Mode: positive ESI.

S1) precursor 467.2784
>70%:
95.086 [C7H11+]	107.086 [C8H11+]	119.086 [C9H11+]	421.314	121.101	109.101 [C8H13+]	161.133	133.101	231.102
30-70%:
147.117	467.275 [C29H39O5+ (precursor)]	173.133	93.070 [C7H9+]	81.070 [C6H9+]	145.101	159.117	135.117	105.070 [C8H9+]
ID: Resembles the [M+H]+ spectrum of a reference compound (C#CCOC(=O)C1(C)CCC2(C)CCC3(C)C(=C2C1)CC(=O)C1C2(C)CCC(OC(C)=O)C(C)(C)C2CCC13C, m/z 551.3731); the precursor differs by -C6H12. (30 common, 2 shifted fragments) That gives C29H38O5 ([M+H]+). The scaffold is a hypothesis. Retention 280 s.

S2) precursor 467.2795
>70%:
95.086 [C7H11+]	109.101 [C8H13+]	119.086 [C9H11+]	107.085 [C8H11+]	173.132	121.101
30-70%:
215.143 [C15H19O+]	421.314	187.148 [C14H19+]	133.101	81.070 [C6H9+]	145.101	185.132 [C14H17+]	147.117	135.117	449.316	171.117 [C13H15+]	159.117
ID: The ion is C29H39O5+. Retention 325 s.

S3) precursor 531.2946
>70%:
471.274 [C28H39O6+]
10-30%:
411.253 [C26H35O4+]	349.252 [C25H33O+]	123.117	429.264 [C26H37O5+]
<10%:
513.282	109.101 [C8H13+]	163.112 [C11H15O+]	393.242 [C26H33O3+]	107.086 [C8H11+]	331.242 [C25H31+]	121.101	171.117	453.265	93.070	119.086	133.101	173.132
ID: The ion is C30H43O8+. Retention 287 s.

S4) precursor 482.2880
>70%:
341.269 [C20H37O4+]
10-30%:
75.044 [C3H7O2+]	57.034 [C3H5O+]
<10%:
83.086 [C6H11+]	95.085 [C7H11+]	81.070 [C6H9+]	69.070 [C5H9+]	482.287 [C22H45NO8P+ (precursor)]	97.101 [C7H13+]	109.101 [C8H13+]	155.010 [C3H8O5P+]	67.055	98.984	62.060	123.117	111.117	55.055	135.117
ID: The ion is C22H45NO8P+. Retention 339 s.

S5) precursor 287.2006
>70%:
97.065 [C6H9O+]	287.200 [C19H27O2+ (precursor)]
30-70%:
109.065 [C7H9O+]
<10%:
269.190 [C19H25O+]	123.080 [C8H11O+]	83.049 [C5H7O+]	211.148 [C16H19+]	173.132	251.179 [C19H23+]	185.132 [C14H17+]	159.117	133.101	145.101	81.070 [C6H9+]	241.159	269.154	147.117	107.085 [C8H11+]
ID: Level 2: 4-Androstene-3,17-dione | C19H26O2 | [M+H]+ | O=C1CCC2C3CCC4=CC(=O)CCC4(C)C3CCC12C. Retention 307 s.

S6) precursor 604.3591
>70%:
184.073 [C5H15NO4P+]
10-30%:
86.097 [C5H12N+]	104.107 [C5H14NO+]
<10%:
421.294 [C25H41O5+]	125.000 [C2H6O4P+]	60.081	365.270	545.290	347.257	60.045
ID: The ion is C30H55NO9P+. Retention 307 s.

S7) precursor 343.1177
>70%:
343.118 [C19H19O6+ (precursor)]
10-30%:
282.089 [C17H14O4+•]	325.216	310.083 [C18H14O5+•]
<10%:
328.094 [C18H16O6+•]	327.086 [C18H15O6+]	147.080 [C10H11O+]	215.143	121.101	95.085 [C7H11+]	107.085 [C8H11+]	173.096 [C12H13O+]	145.101	309.076 [C18H13O5+]	119.085 [C9H11+]	159.117	267.174	201.127
ID: C19H19O6+; most likely C19H18O6 as [M+H]+. No structure assigned. Retention 312 s.
Structure candidates for C19H18O6 [M+H]+, most likely first: Scutellarein tetramethyl ether, COc1ccc(-c2cc(=O)c3c(OC)c(OC)c(OC)cc3o2)cc1, p=0.18; COc1cc(OC)c2c(=O)cc(-c3ccc(OC)c(OC)c3)oc2c1, p=0.04; 7-hydroxy-5-methyl-2-(3,4,5-trimethoxyphenyl)chromen-4-one, COc1cc(-c2cc(=O)c3c(C)cc(O)cc3o2)cc(OC)c1OC, p=0.04; 5-hydroxy-7-methyl-2-(3,4,5-trimethoxyphenyl)chromen-4-one, COc1cc(-c2cc(=O)c3c(O)cc(C)cc3o2)cc(OC)c1OC, p=0.03; something else, p=0.71

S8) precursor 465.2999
>70%:
465.306
30-70%:
95.086 [C7H11+]	107.085 [C8H11+]	121.101	419.296 [C29H39O2+]	119.086 [C9H11+]	145.101	133.101	81.070 [C6H9+]	185.133 [C14H17+]	109.101 [C8H13+]	147.117	173.132	135.080 [C9H11O+]	447.294	159.117	171.117 [C13H15+]
10-30%:
187.148 [C14H19+]
ID: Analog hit: a known compound | CC1(C(=O)O)CCC2(C)CCC3(C)C(=C2C1)CC(=O)C1C2(C)CCC(=O)C(C)(C)C2CCC13C | [M+H]+ | delta -4.0313 | -H4. (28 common, 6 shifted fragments) Formula C30H40O4, [M+H]+. Likely change: four fewer hydrogens (two more double bonds or rings). The link is tentative. Retention 304 s.

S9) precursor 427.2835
>70%:
109.101 [C8H13+]	95.085 [C7H11+]
30-70%:
121.101	81.070 [C6H9+]	107.086 [C8H11+]	427.285 [C27H39O4+ (precursor)]	133.101	135.117	119.085 [C9H11+]	69.070 [C5H9+]	93.070 [C7H9+]	145.101	159.117	147.117	409.270	123.117	83.086	173.133
ID: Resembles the [M+H]+ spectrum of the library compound (CC1(C(=O)O)CCC2(C)CCC3(C)C(=C2C1)CC(=O)C1C2(C)CCC(=O)C(C)(C)C2CCC13C, m/z 469.3312); the precursor differs by -C3H6. (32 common, 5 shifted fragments) So [M+H]+ of C27H38O4. Treat the relationship as a lead only. Retention 297 s.

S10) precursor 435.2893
>70%:
95.086 [C7H11+]	107.086 [C8H11+]	119.086 [C9H11+]
30-70%:
109.101 [C8H13+]	121.101	133.101	201.164 [C15H21+]	81.070 [C6H9+]	159.117	145.101	173.133	147.117	175.148 [C13H19+]	189.164 [C14H21+]	135.117	161.133	93.070 [C7H9+]	123.117
ID: The ion is C29H39O3+. Retention 341 s.

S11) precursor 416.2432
>70%:
174.040 [C6H8NO5+]	187.148 [C14H19+]
30-70%:
196.097 [C10H14NO3+]	370.238 [C23H32NO3+]	173.132	380.222 [C24H30NO3+]	95.086 [C7H11+]	398.231	119.085 [C9H11+]	175.148 [C13H19+]
10-30%:
107.085 [C8H11+]	416.239 [C24H34NO5+ (precursor)]	81.070 [C6H9+]	156.065 [C7H10NO3+]	121.101	171.117 [C13H15+]	145.101	159.117
ID: C24H34NO5+; most likely C24H33NO5 as [M+H]+. No structure assigned. Retention 298 s.

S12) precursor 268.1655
>70%:
268.166 [C13H22N3O3+ (precursor)]	237.147 [C12H19N3O2+•]
30-70%:
211.144 [C11H19N2O2+]	194.092 [C9H12N3O2+]
10-30%:
240.171 [C12H22N3O2+]	167.105 [C8H13N3O+•]	223.144 [C12H19N2O2+]	195.100 [C9H13N3O2+•]	209.152 [C11H19N3O+•]	222.124 [C11H16N3O2+]	82.065 [C5H8N+]	97.076 [C5H9N2+]	165.139 [C10H17N2+]
<10%:
220.121	193.133 [C11H17N2O+]	236.139 [C12H18N3O2+]	70.065 [C4H8N+]	251.139 [C13H19N2O3+]
ID: The ion is C13H22N3O3+. Retention 299 s.

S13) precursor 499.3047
>70%:
499.304 [C30H43O6+ (precursor)]
30-70%:
107.086 [C8H11+]	95.086 [C7H11+]	121.101	133.101	119.085 [C9H11+]	109.101 [C8H13+]	173.132	81.070 [C6H9+]
10-30%:
147.117	481.295 [C30H41O5+]	145.101	161.133	159.116	105.070 [C8H9+]	69.070 [C5H9+]	93.070 [C7H9+]	185.133 [C14H17+]
ID: The ion is C30H43O6+. Retention 319 s.

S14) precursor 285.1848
>70%:
121.065 [C8H9O+]
10-30%:
285.185 [C19H25O2+ (precursor)]	151.112 [C10H15O+]	147.117
<10%:
267.174 [C19H23O+]	133.101	135.080 [C9H11O+]	147.080 [C10H11O+]	159.117	173.096 [C12H13O+]	107.085 [C8H11+]	109.101 [C8H13+]	93.070 [C7H9+]	171.080 [C12H11O+]	105.070 [C8H9+]	91.054 [C7H7+]	145.101	81.070 [C6H9+]
ID: Putatively Androsta-1,4-Dien-3,17-Dione (C19H24O2, [M+H]+): CC12C=CC(=O)C=C1CCC1C2CCC2(C)C(=O)CCC12. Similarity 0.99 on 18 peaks. Retention 284 s.

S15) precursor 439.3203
>70%:
95.086 [C7H11+]	109.101 [C8H13+]	439.316 [C29H43O3+ (precursor)]	107.085 [C8H11+]
30-70%:
121.101	81.070 [C6H9+]	203.180 [C15H23+]	133.101	135.117	119.086 [C9H11+]	147.117	69.070 [C5H9+]	123.117	159.117	145.101	93.070 [C7H9+]	173.132	137.133 [C10H17+]
ID: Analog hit: 3-O-acetyl-11-hydroxy-beta-boswellic acid | CC(=O)OC1CCC2(C)C(CCC3(C)C2C(O)C=C2C4C(C)C(C)CCC4(C)CCC23C)C1(C)C(=O)O | [M+H-H2O]+ | delta -58.0419 | -C3H6O. (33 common, 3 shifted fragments) Ion formula C29H43O3+. The formula is firmer than the structure. Retention 333 s.

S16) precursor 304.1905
>70%:
304.191 [C18H26NO3+ (precursor)]
10-30%:
138.091 [C8H12NO+]
<10%:
166.086 [C9H12NO2+]	152.107 [C9H14NO+]	178.122 [C11H16NO+]	286.181	276.196 [C17H26NO2+]	187.148 [C14H19+]	206.154 [C13H20NO+]	258.185 [C17H24NO+]	180.138 [C11H18NO+]	244.168	213.163 [C16H21+]	95.086 [C7H11+]	159.117	258.155	241.195	259.205
ID: The ion is C18H26NO3+. Retention 286 s.

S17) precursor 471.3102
>70%:
95.086 [C7H11+]	471.309 [C29H43O5+ (precursor)]	109.101 [C8H13+]	453.297	107.086 [C8H11+]
30-70%:
121.101	81.070 [C6H9+]	69.070 [C5H9+]	135.117	119.085 [C9H11+]	133.101	123.117	125.096 [C8H13O+]	93.070 [C7H9+]	147.117	145.101	137.132 [C10H17+]	83.086 [C6H11+]
ID: The ion is C29H43O5+. Retention 308 s.

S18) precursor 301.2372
>70%:
251.200 [C16H27O2+]	95.086 [C7H11+]
30-70%:
81.070 [C6H9+]	109.101 [C8H13+]	121.101	233.190 [C16H25O+]
10-30%:
269.211 [C16H29O3+]	67.055 [C5H7+]	93.070 [C7H9+]	133.101	107.086 [C8H11+]	215.179 [C16H23+]	139.112 [C9H15O+]	123.117	69.070 [C5H9+]	83.086 [C6H11+]	135.117	145.101
ID: C17H33O4+; most likely C17H32O4 as [M+H]+. No structure assigned. Retention 335 s.
Structure candidates for C17H32O4 [M+H]+, most likely first: methyl 16-hydroxy-9-oxohexadecanoate, COC(=O)CCCCCCCC(=O)CCCCCCCO, p=0.49; methyl 16-hydroxy-8-oxohexadecanoate, COC(=O)CCCCCCC(=O)CCCCCCCCO, p=0.05; something else, p=0.46

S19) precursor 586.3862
>70%:
184.073 [C5H15NO4P+]
10-30%:
86.096 [C5H12N+]	104.107 [C5H14NO+]
<10%:
125.000 [C2H6O4P+]	586.387 [C31H57NO7P+ (precursor)]	60.081 [C3H10N+]	100.112
ID: [M+H]+ of LPC 23:4, C31H56NO7P (rule-based lipid annotation). Retention 337 s.

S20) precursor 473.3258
>70%:
97.101 [C7H13+]	149.133 [C11H17+]	107.086 [C8H11+]	121.101	95.086 [C7H11+]	109.101 [C8H13+]
30-70%:
81.070 [C6H9+]	69.070 [C5H9+]	209.153	93.070 [C7H9+]	133.101	455.318	83.086 [C6H11+]	55.055 [C4H7+]	263.164	147.117	153.091 [C9H13O2+]	145.101
ID: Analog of Ergosterol peroxide (CC(C)C(C)C=CC(C)C1CCC2C1(C)CCC1C23C=CC2(CC(O)CCC12C)OO3); mass difference +43.9898, +CO2. 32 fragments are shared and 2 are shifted. Ion C29H45O5+, neutral C29H44O5. The link is tentative. Retention 308 s.

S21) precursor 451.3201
>70%:
95.086 [C7H11+]	109.101 [C8H13+]	107.085 [C8H11+]
30-70%:
121.101	119.085 [C9H11+]	133.101	81.070 [C6H9+]	147.117	159.117	123.117	135.117	145.101	173.133	93.070 [C7H9+]	187.148 [C14H19+]	161.132	69.070 [C5H9+]	135.080
ID: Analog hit: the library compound | CC(=CCCC(C)C1CCC2(C)C3=CCC4C(C)(C)C(=O)CCC4(C)C3CCC12C)C(=O)O | [M+H]+ | delta -4.0313 | -H4. (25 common, 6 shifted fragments) That gives C30H42O3 ([M+H]+). The link is tentative. Retention 330 s.

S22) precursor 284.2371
>70%:
284.238 [C20H30N+ (precursor)]
10-30%:
200.143 [C14H18N+]
<10%:
114.128 [C7H16N+]	159.104 [C11H13N+•]	172.112 [C12H14N+]	168.138	146.096 [C10H12N+]	158.096 [C11H12N+]	186.149	228.175 [C16H22N+]	160.112 [C11H14N+]	216.175 [C15H22N+]	256.068	132.081 [C9H10N+]	69.070 [C5H9+]	174.128 [C12H16N+]	266.214	215.166
ID: The ion is C20H30N+. Retention 328 s.

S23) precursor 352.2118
>70%:
352.212 [C19H30NO5+ (precursor)]
30-70%:
236.164 [C14H22NO2+]	292.191 [C17H26NO3+]
10-30%:
222.112 [C12H16NO3+]	218.154 [C14H20NO+]	166.086 [C9H12NO2+]	57.034 [C3H5O+]	162.091 [C10H12NO+]	334.201 [C19H28NO4+]
<10%:
148.076 [C9H10NO+]	208.097 [C11H14NO3+]	198.076 [C9H12NO4+]	142.050 [C6H8NO3+]	278.175 [C16H24NO3+]	176.143 [C12H18N+]	236.130	250.180 [C15H24NO2+]	238.107 [C12H16NO4+]
ID: C19H30NO5+; most likely C19H29NO5 as [M+H]+. No structure assigned. Retention 281 s.

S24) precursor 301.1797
>70%:
269.153 [C18H21O2+]	241.159 [C17H21O+]
10-30%:
301.180 [C19H25O3+ (precursor)]	227.143 [C16H19O+]	185.096 [C13H13O+]	251.143 [C18H19O+]
<10%:
223.148 [C17H19+]	157.101 [C12H13+]	236.119	211.112	172.088	83.049 [C5H7O+]	199.148 [C15H19+]	171.080 [C12H11O+]	199.112 [C14H15O+]	135.080	181.101 [C14H13+]	69.070 [C5H9+]
ID: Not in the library, but it fragments like Methyl jasmonate (CCC=CCC1C(=O)CCC1CC(=O)OC) offset by +76.0313 = +C6H4. (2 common, 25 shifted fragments) Likely C19H24O3, observed as [M+H]+. The scaffold is a hypothesis. Retention 302 s.

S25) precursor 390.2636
>70%:
187.148 [C14H19+]
30-70%:
313.216 [C21H29O2+]
10-30%:
139.075 [C8H11O2+]	69.070 [C5H9+]	295.206 [C21H27O+]
<10%:
111.080 [C7H11O+]	109.101 [C8H13+]	81.070 [C6H9+]	185.133 [C14H17+]	373.239	95.085 [C7H11+]	147.117	199.148 [C15H19+]	133.101	145.101	109.065 [C7H9O+]	354.246	135.116
ID: The ion is C23H36NO4+. Retention 326 s.

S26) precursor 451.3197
>70%:
95.086 [C7H11+]	107.085 [C8H11+]	81.070 [C6H9+]
30-70%:
119.086 [C9H11+]	109.101 [C8H13+]	121.101	133.101	149.132 [C11H17+]	135.117	147.117	173.132	159.117	69.070 [C5H9+]	145.101	123.117	171.117 [C13H15+]	161.133	93.070 [C7H9+]
ID: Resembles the [M+H]+ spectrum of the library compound (CC1(C(=O)O)CCC2(C)CCC3(C)C(=C2C1)CC(=O)C1C2(C)CCC(=O)C(C)(C)C2CCC13C, m/z 469.3312); the precursor differs by -H2O. (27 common, 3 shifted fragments) That gives C30H43O3+. The link is tentative. Retention 297 s.

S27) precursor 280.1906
>70%:
280.191 [C16H26NO3+ (precursor)]	220.170 [C14H22NO+]
30-70%:
164.143 [C11H18N+]	57.034 [C3H5O+]
10-30%:
150.091 [C9H12NO+]	262.180 [C16H24NO2+]
<10%:
206.154 [C13H20NO+]	244.170 [C16H22NO+]	202.158 [C14H20N+]	164.107 [C10H14NO+]	109.101 [C8H13+]	234.185 [C15H24NO+]	166.086 [C9H12NO2+]	94.065	126.055	178.159	123.104	126.128
ID: The ion is C16H26NO3+. Retention 282 s.

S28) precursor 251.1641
>70%:
69.034 [C4H5O+]	123.080 [C8H11O+]	95.086 [C7H11+]	81.070 [C6H9+]
30-70%:
223.112	107.086 [C8H11+]	95.049 [C6H7O+]	93.070 [C7H9+]	121.101	251.164 [C15H23O3+ (precursor)]	233.154 [C15H21O2+]	97.065 [C6H9O+]	109.101 [C8H13+]	67.055 [C5H7+]	133.101	119.085 [C9H11+]	191.143	105.070 [C8H9+]
ID: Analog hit: FA 18:3;O2 | [M+H-H2O]+ | delta -42.0470 | -C3H6. (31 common, 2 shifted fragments) Ion formula C15H23O3+. The scaffold is a hypothesis. Retention 294 s.

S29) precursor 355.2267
>70%:
355.227 [C23H31O3+ (precursor)]
30-70%:
337.216 [C23H29O2+]
10-30%:
95.086 [C7H11+]	81.070 [C6H9+]	109.101 [C8H13+]	69.070 [C5H9+]
<10%:
107.086 [C8H11+]	83.086 [C6H11+]	161.132	119.086 [C9H11+]	121.101	145.101	67.055 [C5H7+]	86.097	133.101	159.117	71.086 [C5H11+]	123.080 [C8H11O+]
ID: Level 4: C23H31O3+. Retention 332 s.

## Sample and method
Source given for the study: environmental samples
Instrument: Q Exactive
Study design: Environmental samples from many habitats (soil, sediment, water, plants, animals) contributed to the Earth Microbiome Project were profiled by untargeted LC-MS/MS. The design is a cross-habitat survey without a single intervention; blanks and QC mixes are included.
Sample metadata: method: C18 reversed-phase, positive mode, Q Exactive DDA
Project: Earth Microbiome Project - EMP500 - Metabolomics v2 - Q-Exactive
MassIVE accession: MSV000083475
